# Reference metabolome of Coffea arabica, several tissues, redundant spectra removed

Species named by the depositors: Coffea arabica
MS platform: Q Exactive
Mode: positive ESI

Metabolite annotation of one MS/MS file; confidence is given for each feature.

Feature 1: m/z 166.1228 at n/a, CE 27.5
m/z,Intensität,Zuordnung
98.061,100.0,C5H8NO+ (C5H8 lost)
124.076,72.2,C7H10NO+ (C3H6 lost)
81.071,40.9,C6H9+ (C4H7NO lost)
86.061,35.9,C4H8NO+ (C6H8 lost)
69.034,29.4,C4H5O+ (C6H11N lost)
166.123,24.7,C10H16NO+ precursor
96.081,22.8,C6H10N+ (C4H6O lost)
112.076,20.3,C6H10NO+ (C4H6 lost)
70.066,16.3,C4H8N+ (C6H8O lost)
79.055,11.6,C6H7+ (C4H9NO lost)
128.979,11.5,
120.020,11.2,
143.036,11.1,
56.966,9.9,
119.973,9.1,
102.022,7.2,
137.984,6.1,
120.081,5.4,C8H10N+ (C2H6O lost)
55.055,5.2,C4H7+ (C6H9NO lost)
119.019,5.1,
102.010,4.4,
142.967,4.3,
121.065,3.6,
161.047,3.2,
110.968,2.9,
68.050,2.8,
67.055,2.7,
84.045,2.7,
120.033,2.5,
84.081,2.1,
148.112,2.0,
Assignment: The ion is C10H16NO+. (p = 1.00)

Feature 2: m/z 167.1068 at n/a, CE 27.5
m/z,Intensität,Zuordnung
121.101,100.0,C9H13+ (CH2O2 lost)
93.070,69.3,C7H9+ (C3H6O2 lost)
167.107,44.7,C10H15O2+ precursor
69.071,36.9,C5H9+ (C5H6O2 lost)
79.055,17.7,C6H7+ (C4H8O2 lost)
149.096,17.3,C10H13O+ (H2O lost)
105.070,14.5,C8H9+ (C2H6O2 lost)
81.071,12.1,C6H9+ (C4H6O2 lost)
95.086,11.2,C7H11+ (C3H4O2 lost)
91.055,10.9,C7H7+ (C3H8O2 lost)
55.055,10.0,C4H7+ (C6H8O2 lost)
67.055,9.0,C5H7+ (C5H8O2 lost)
65.039,8.3,C5H5+ (C5H10O2 lost)
121.017,7.8,
111.117,7.6,C8H15+ (C2O2 lost)
93.034,6.6,C6H5O+ (C4H10O lost)
144.033,6.6,
97.065,6.2,C6H9O+ (C4H6O lost)
138.055,5.5,
149.023,5.5,
139.075,5.1,C8H11O2+ (C2H4 lost)
83.050,4.9,C5H7O+ (C5H8O lost)
107.086,4.9,C8H11+ (C2H4O2 lost)
96.045,4.7,
139.112,4.5,C9H15O+ (CO lost)
123.081,4.4,C8H11O+ (C2H4O lost)
59.050,4.3,C3H7O+ (C7H8O lost)
123.045,4.2,C7H7O2+ (C3H8 lost)
69.034,4.0,C4H5O+ (C6H10O lost)
56.966,3.8,
53.039,3.6,
119.086,3.6,
121.029,3.3,
103.006,3.1,
107.050,2.7,
78.047,2.6,
Assignment: C10H15O2+; most likely C10H14O2 as [M+H]+. No structure assigned. (p = 0.95).
Candidates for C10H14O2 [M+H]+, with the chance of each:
  Nepetalactone, CC1=COC(=O)C2C(C)CCC12: 0.08
  3-propan-2-ylidene-5-prop-1-en-2-yloxolan-2-one, C=C(C)C1CC(=C(C)C)C(=O)O1: 0.08
  Mintlactone, CC1=C2CCC(C)CC2OC1=O: 0.04
  2,4-dimethyl-3-(2-methylprop-1-enyl)-2H-furan-5-one, CC(C)=CC1=C(C)C(=O)OC1C: 0.04
  not listed: 0.76

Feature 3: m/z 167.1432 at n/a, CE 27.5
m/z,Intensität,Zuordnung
95.086,100.0,C7H11+ (C4H8O lost)
107.086,57.5,C8H11+ (C3H8O lost)
93.070,48.3,C7H9+ (C4H10O lost)
81.071,41.2,C6H9+ (C5H10O lost)
71.050,41.1,C4H7O+ (C7H12 lost)
149.133,36.6,C11H17+ (H2O lost)
67.055,33.7,C5H7+ (C6H12O lost)
121.101,33.1,C9H13+ (C2H6O lost)
109.102,24.2,C8H13+ (C3H6O lost)
65.039,23.2,C5H5+ (C6H14O lost)
79.055,22.8,C6H7+ (C5H12O lost)
69.071,21.2,C5H9+ (C6H10O lost)
55.055,19.9,C4H7+ (C7H12O lost)
167.143,19.7,C11H19O+ precursor
73.066,18.0,C4H9O+ (C7H10 lost)
121.017,15.9,
93.034,15.7,
144.032,15.1,
149.023,13.9,
91.055,13.1,C7H7+ (C4H12O lost)
83.050,12.7,C5H7O+ (C6H12 lost)
83.086,10.9,C6H11+ (C5H8O lost)
123.045,10.0,
139.076,10.0,
123.117,9.9,C9H15+ (C2H4O lost)
69.034,8.2,C4H5O+ (C7H14 lost)
97.065,7.9,C6H9O+ (C5H10 lost)
121.029,7.9,
125.096,7.3,C8H13O+ (C3H6 lost)
124.052,6.8,
111.081,6.7,C7H11O+ (C4H8 lost)
105.070,6.6,C8H9+ (C3H10O lost)
59.050,6.4,C3H7O+ (C8H12 lost)
57.034,6.0,C3H5O+ (C8H14 lost)
103.006,5.9,
125.024,5.9,
Assignment: C11H19O+; most likely C11H18O as [M+H]+. No structure assigned. (p = 0.96).
Candidates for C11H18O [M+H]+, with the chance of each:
  2-(4-methylcyclohex-3-en-1-yl)but-3-en-2-ol, C=CC(C)(O)C1CC=C(C)CC1: 0.25
  Nopol, CC1(C)C2CC=C(CCO)C1C2: 0.05
  not listed: 0.70

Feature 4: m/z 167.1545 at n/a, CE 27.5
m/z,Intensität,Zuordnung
72.082,100.0,C4H10N+ (C6H9N lost)
150.128,25.9,C10H16N+ (NH3 lost)
96.081,21.9,C6H10N+ (C4H9N lost)
139.039,20.9,
122.097,11.2,C8H12N+ (C2H7N lost)
167.154,6.9,C10H19N2+ precursor
121.017,5.1,
144.032,3.7,
108.081,2.9,
121.101,2.8,
93.070,2.7,
68.050,2.6,
139.075,2.6,
107.086,2.5,
79.055,2.3,
70.066,2.2,
123.044,2.2,
Assignment: The ion is C10H19N2+. (p = 0.99)

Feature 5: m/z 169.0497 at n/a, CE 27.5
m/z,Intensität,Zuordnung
141.055,100.0,C7H9O3+ (CO lost)
169.050,63.0,C8H9O4+ precursor
126.031,24.9,C6H6O3+•
111.008,20.6,C5H3O3+ (C3H6O lost)
98.037,2.6,
68.998,2.5,
109.029,2.0,
Assignment: C8H9O4+; most likely C8H8O4 as [M+H]+. No structure assigned. (p = 0.82).
Candidates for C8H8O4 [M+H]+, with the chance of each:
  2,6-Dimethoxyquinone, COC1=CC(=O)C=C(OC)C1=O: 0.30
  2,5-Dimethoxy-1,4-benzoquinone, COC1=CC(=O)C(OC)=CC1=O: 0.17
  4,5-dimethoxycyclohexa-3,5-diene-1,2-dione, COC1=CC(=O)C(=O)C=C1OC: 0.09
  3,5-dimethoxycyclohexa-3,5-diene-1,2-dione, COC1=CC(=O)C(=O)C(OC)=C1: 0.05
  not listed: 0.39

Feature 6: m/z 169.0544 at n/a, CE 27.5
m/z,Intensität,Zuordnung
169.054,100.0,C6H9N4S+ precursor
113.017,76.2,C4H5N2S+ (C2H4N2 lost)
111.080,63.5,
110.072,60.4,C5H8N3+ (CHNS lost)
142.044,9.6,C5H8N3S+ (HCN lost)
96.056,7.5,C4H6N3+ (C2H3NS lost)
152.035,5.5,
86.007,4.1,C3H4NS+ (C3H5N3 lost)
57.046,3.8,C2H5N2+ (C4H4N2S lost)
141.055,3.3,
81.070,2.5,
111.045,2.3,
125.083,2.1,
83.061,2.0,
151.112,2.0,
56.966,1.7,
69.046,1.7,
124.047,1.7,
109.029,1.6,
Assignment: C6H9N4S+; most likely C6H8N4S as [M+H]+. No structure assigned. (p = 0.90)

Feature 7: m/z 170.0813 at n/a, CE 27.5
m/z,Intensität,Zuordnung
170.081,100.0,C8H12NO3+ precursor
124.076,68.1,C7H10NO+ (CH2O2 lost)
70.066,55.7,C4H8N+ (C4H4O3 lost)
96.081,27.7,C6H10N+ (C2H2O3 lost)
142.086,27.6,C7H12NO2+ (CO lost)
106.066,13.6,C7H8N+ (CH2O2 + H2O lost)
114.092,10.0,C6H12NO+ (C2O2 lost)
79.055,5.0,C6H7+ (C2H5NO3 lost)
108.081,4.4,C7H10N+ (CH2O3 lost)
125.084,4.3,
56.050,3.9,C3H6N+ (C5H6O3 lost)
69.034,3.1,C4H5O+ (C4H7NO2 lost)
68.050,2.3,
94.066,2.2,
82.066,2.1,
84.045,1.9,
56.966,1.6,
80.050,1.6,
87.045,1.6,
152.071,1.6,
Assignment: The ion is C8H12NO3+. (p = 1.00).
Candidates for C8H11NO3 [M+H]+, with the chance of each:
  CC1OC(=O)C2CCCN2C1=O: 0.13
  not listed: 0.87

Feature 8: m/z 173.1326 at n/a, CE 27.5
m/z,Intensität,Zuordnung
173.133,100.0,C13H17+ precursor
131.086,45.7,C10H11+ (C3H6 lost)
158.109,32.3,C12H14+•
145.101,22.2,C11H13+ (C2H4 lost)
143.086,18.7,C11H11+ (C2H6 lost)
111.044,13.5,
119.086,13.3,C9H11+ (C4H6 lost)
55.055,9.4,C4H7+ (C9H10 lost)
155.070,8.6,
105.070,8.2,C8H9+ (C5H8 lost)
129.070,8.0,C10H9+ (C3H8 lost)
83.050,7.8,
101.060,7.2,
91.055,7.1,C7H7+ (C6H10 lost)
144.093,6.7,C11H12+•
117.070,4.0,C9H9+ (C4H8 lost)
72.082,3.9,
67.055,3.7,C5H7+ (C8H10 lost)
90.948,3.7,
81.071,3.5,C6H9+ (C7H8 lost)
129.055,3.3,
72.938,2.7,
130.078,2.3,
131.961,2.1,
133.101,2.1,C10H13+ (C3H4 lost)
127.075,2.0,
149.972,2.0,
79.055,1.8,
97.029,1.8,
115.055,1.8,
113.060,1.6,
171.117,1.6,
116.062,1.5,
167.972,1.4,
157.101,1.3,
59.050,1.2,
Assignment: The ion is C13H17+. (p = 1.00)

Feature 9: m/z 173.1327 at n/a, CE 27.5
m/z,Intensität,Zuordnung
173.133,100.0,C13H17+ precursor
131.086,45.7,C10H11+ (C3H6 lost)
158.109,28.4,C12H14+•
145.101,22.5,C11H13+ (C2H4 lost)
143.086,20.1,C11H11+ (C2H6 lost)
111.045,14.4,
83.050,11.9,
119.086,11.8,C9H11+ (C4H6 lost)
155.070,10.7,
55.055,10.5,C4H7+ (C9H10 lost)
101.060,9.4,
129.070,7.6,C10H9+ (C3H8 lost)
131.962,7.2,
105.070,7.0,C8H9+ (C5H8 lost)
144.093,7.0,C11H12+•
91.055,6.7,C7H7+ (C6H10 lost)
149.972,6.5,
117.070,5.4,C9H9+ (C4H8 lost)
72.938,5.2,
90.948,4.6,
72.082,3.9,
67.055,3.7,C5H7+ (C8H10 lost)
129.055,3.4,
81.071,3.2,C6H9+ (C7H8 lost)
79.055,2.4,C6H7+ (C7H10 lost)
171.117,2.4,
133.101,2.2,C10H13+ (C3H4 lost)
59.050,2.1,
167.972,2.1,
113.060,2.0,
149.961,2.0,
127.075,1.8,
69.962,1.7,
130.078,1.7,
154.977,1.7,
87.044,1.6,
Assignment: The ion is C13H17+. (p = 1.00).
Candidates, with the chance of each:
  1,1,6-Trimethyl-1,2-dihydronaphthalene, Cc1ccc2c(c1)C=CCC2(C)C as [M+H]+: 0.19
  4,6,7-trimethyl-1,2,3,4-tetrahydronaphthalen-1-ol, Cc1cc2c(cc1C)C(O)CCC2C as [M+H-H2O]+: 0.09
  2,2,4,7-tetramethyl-1,3-dihydroinden-1-ol, Cc1ccc(C)c2c1CC(C)(C)C2O as [M+H-H2O]+: 0.05
  not listed: 0.67

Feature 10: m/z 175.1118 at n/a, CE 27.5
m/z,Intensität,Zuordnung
57.034,100.0,C3H5O+ (C9H10 lost)
119.086,49.0,C9H11+ (C3H4O lost)
175.112,30.2,C12H15O+ precursor
98.985,16.6,
56.966,11.3,
91.055,8.1,C7H7+ (C5H8O lost)
70.066,6.4,
105.070,5.3,C8H9+ (C4H6O lost)
143.054,4.5,
152.060,4.3,
117.070,4.0,C9H9+ (C3H6O lost)
133.101,3.9,
147.117,3.7,
147.080,3.3,
60.056,2.9,
81.070,2.4,
129.056,2.4,
157.101,2.3,
116.071,2.0,
Assignment: The ion is C12H15O+. (p = 1.00)

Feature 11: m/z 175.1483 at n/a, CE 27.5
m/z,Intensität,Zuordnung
133.101,100.0,C10H13+ (C3H6 lost)
175.148,95.8,C13H19+ precursor
119.086,75.6,C9H11+ (C4H8 lost)
105.070,37.9,C8H9+ (C5H10 lost)
81.071,21.5,C6H9+ (C7H10 lost)
91.055,18.2,C7H7+ (C6H12 lost)
95.086,15.9,C7H11+ (C6H8 lost)
69.071,13.6,C5H9+ (C8H10 lost)
147.117,13.2,C11H15+ (C2H4 lost)
98.985,10.8,
93.071,8.2,C7H9+ (C6H10 lost)
107.086,7.7,C8H11+ (C5H8 lost)
70.066,6.3,
55.055,5.7,C4H7+ (C9H12 lost)
131.086,5.6,C10H11+ (C3H8 lost)
145.101,4.2,C11H13+ (C2H6 lost)
83.086,4.0,C6H11+ (C7H8 lost)
79.055,3.9,
133.065,3.4,
117.070,3.3,
67.055,3.2,
147.044,2.8,
147.081,2.5,
97.029,2.4,
121.101,2.3,
119.049,2.2,
160.124,2.2,
Assignment: The ion is C13H19+. (p = 1.00).
Candidates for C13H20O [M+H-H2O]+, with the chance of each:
  2,5,5-trimethyl-1,3,6,7-tetrahydronaphthalen-2-ol, CC1(O)CC=C2C(=CCCC2(C)C)C1: 0.12
  CC1=CC2=CC(O)CC(C)(C)C2CC1 (in silico): 0.03
  not listed: 0.85

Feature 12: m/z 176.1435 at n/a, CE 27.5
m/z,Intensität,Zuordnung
176.143,100.0,C12H18N+ precursor
118.065,19.6,C8H8N+ (C4H10 lost)
132.081,6.3,C9H10N+ (C3H8 lost)
146.096,6.1,C10H12N+ (C2H6 lost)
133.089,2.2,
145.028,1.7,
160.112,1.4,C11H14N+ (CH4 lost)
147.104,1.1,
117.034,1.0,
134.097,1.0,C9H12N+ (C3H6 lost)
89.039,0.7,
119.073,0.7,
91.055,0.6,
161.119,0.6,
Assignment: The ion is C12H18N+. (p = 0.99)

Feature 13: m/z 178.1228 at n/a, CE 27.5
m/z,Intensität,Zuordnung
178.123,100.0,C11H16NO+ precursor
134.097,48.2,C9H12N+ (C2H4O lost)
119.073,6.6,C8H9N+•
118.065,6.4,C8H8N+ (C3H8O lost)
56.966,2.9,
154.942,2.1,
172.953,2.1,
162.091,1.9,
160.112,1.8,
105.070,1.4,
146.032,1.3,
160.039,1.3,
88.022,1.2,
91.055,1.2,
98.976,1.2,
117.070,1.1,
136.931,1.1,
163.099,1.1,
Assignment: C11H16NO+; most likely C11H15NO as [M+H]+. No structure assigned. (p = 0.91)

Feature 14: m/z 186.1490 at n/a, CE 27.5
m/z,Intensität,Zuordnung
70.066,100.0,C4H8N+ (C6H12O2 lost)
168.139,4.2,C10H18NO+ (H2O lost)
186.149,4.1,C10H20NO2+ precursor
163.018,3.0,
181.029,2.8,
145.029,2.2,
Assignment: C10H20NO2+; most likely C10H19NO2 as [M+H]+. No structure assigned. (p = 0.95)

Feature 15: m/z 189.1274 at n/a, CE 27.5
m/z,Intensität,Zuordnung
189.127,100.0,C13H17O+ precursor
91.055,62.8,C7H7+ (C6H10O lost)
171.117,53.3,C13H15+ (H2O lost)
119.086,34.5,C9H11+ (C4H6O lost)
129.070,34.2,C10H9+ (C3H8O lost)
105.070,34.1,C8H9+ (C5H8O lost)
145.101,24.5,C11H13+ (C2H4O lost)
133.101,17.6,C10H13+ (C3H4O lost)
143.086,15.5,C11H11+ (C2H6O lost)
79.055,15.3,C6H7+ (C7H10O lost)
67.055,14.5,C5H7+ (C8H10O lost)
147.117,14.4,C11H15+ (C2H2O lost)
161.133,13.9,C12H17+ (CO lost)
69.034,13.6,C4H5O+ (C9H12 lost)
117.070,12.4,C9H9+ (C4H8O lost)
81.071,10.9,C6H9+ (C7H8O lost)
129.034,10.7,
83.050,10.1,C5H7O+ (C8H10 lost)
93.071,9.6,C7H9+ (C6H8O lost)
147.080,7.6,C10H11O+ (C3H6 lost)
95.086,6.6,C7H11+ (C6H6O lost)
69.071,5.8,C5H9+ (C8H8O lost)
129.056,5.8,
55.055,5.5,C4H7+ (C9H10O lost)
107.086,5.5,C8H11+ (C5H6O lost)
128.062,5.3,
55.019,5.0,C3H3O+ (C10H14 lost)
131.086,4.3,C10H11+ (C3H6O lost)
107.050,4.1,C7H7O+ (C6H10 lost)
99.044,3.7,
121.065,3.7,C8H9O+ (C5H8 lost)
161.060,3.7,
97.066,3.5,C6H9O+ (C7H8 lost)
156.093,3.5,
61.029,3.3,
95.050,3.2,C6H7O+ (C7H10 lost)
Assignment: The ion is C13H17O+. (p = 1.00)

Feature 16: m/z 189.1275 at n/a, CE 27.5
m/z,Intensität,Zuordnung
189.127,100.0,C13H17O+ precursor
171.117,61.3,C13H15+ (H2O lost)
156.094,46.8,C12H12+•
145.101,19.0,C11H13+ (C2H4O lost)
119.086,16.4,C9H11+ (C4H6O lost)
159.117,14.5,C12H15+ (CH2O lost)
105.070,14.2,C8H9+ (C5H8O lost)
161.060,14.2,
147.117,13.8,C11H15+ (C2H2O lost)
69.034,11.3,C4H5O+ (C9H12 lost)
143.086,8.7,C11H11+ (C2H6O lost)
160.052,8.6,
91.055,7.2,C7H7+ (C6H10O lost)
141.070,6.9,C11H9+ (C2H8O lost)
174.104,6.3,C12H14O+•
147.081,5.8,C10H11O+ (C3H6 lost)
129.034,5.6,
129.070,5.6,C10H9+ (C3H8O lost)
133.101,5.6,C10H13+ (C3H4O lost)
128.062,5.0,
131.086,5.0,C10H11+ (C3H6O lost)
130.078,4.7,
83.050,4.5,C5H7O+ (C8H10 lost)
159.081,4.2,C11H11O+ (C2H6 lost)
117.071,4.0,C9H9+ (C4H8O lost)
174.068,3.6,
115.054,3.5,C9H7+ (C4H10O lost)
161.132,3.5,C12H17+ (CO lost)
129.055,3.3,
133.065,3.3,C9H9O+ (C4H8 lost)
107.086,3.1,C8H11+ (C5H6O lost)
69.071,3.0,C5H9+ (C8H8O lost)
161.096,3.0,C11H13O+ (C2H4 lost)
55.055,2.9,C4H7+ (C9H10O lost)
155.085,2.4,
79.055,2.3,
Assignment: The ion is C13H17O+. (p = 1.00)

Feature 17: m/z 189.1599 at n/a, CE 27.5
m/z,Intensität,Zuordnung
84.081,100.0,C5H10N+ (C4H11NO2 lost)
130.086,45.8,C6H12NO2+ (C3H9N lost)
60.082,28.6,C3H10N+ (C6H11NO2 lost)
189.160,26.1,C9H21N2O2+ precursor
144.138,3.4,
Assignment: The ion is C9H21N2O2+. Class: Carboxylic acids and derivatives. (p = 1.00)

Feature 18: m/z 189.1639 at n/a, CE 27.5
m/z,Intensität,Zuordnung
119.086,100.0,C9H11+ (C5H10 lost)
189.164,87.9,C14H21+ precursor
133.101,56.1,C10H13+ (C4H8 lost)
105.070,52.8,C8H9+ (C6H12 lost)
95.086,44.0,C7H11+ (C7H10 lost)
147.117,43.9,C11H15+ (C3H6 lost)
69.034,40.7,
81.071,34.3,C6H9+ (C8H12 lost)
161.133,33.5,C12H17+ (C2H4 lost)
83.050,23.0,
129.055,22.7,
91.055,22.4,C7H7+ (C7H14 lost)
107.086,20.5,C8H11+ (C6H10 lost)
129.034,19.4,
93.070,14.3,C7H9+ (C7H12 lost)
55.055,13.0,C4H7+ (C10H14 lost)
69.071,13.0,C5H9+ (C9H12 lost)
109.102,13.0,C8H13+ (C6H8 lost)
67.055,10.8,C5H7+ (C9H14 lost)
79.055,10.6,C6H7+ (C8H14 lost)
111.045,10.2,
106.966,9.6,
99.045,9.3,
131.086,8.8,C10H11+ (C4H10 lost)
121.101,7.7,C9H13+ (C5H8 lost)
161.060,7.7,
61.029,7.1,
124.976,7.0,
145.101,7.0,C11H13+ (C3H8 lost)
171.117,6.3,
56.965,5.3,
53.039,5.2,C4H5+ (C10H16 lost)
142.987,4.7,
117.070,3.9,
156.094,3.8,
97.102,3.7,
Assignment: The ion is C14H21+. (p = 1.00)
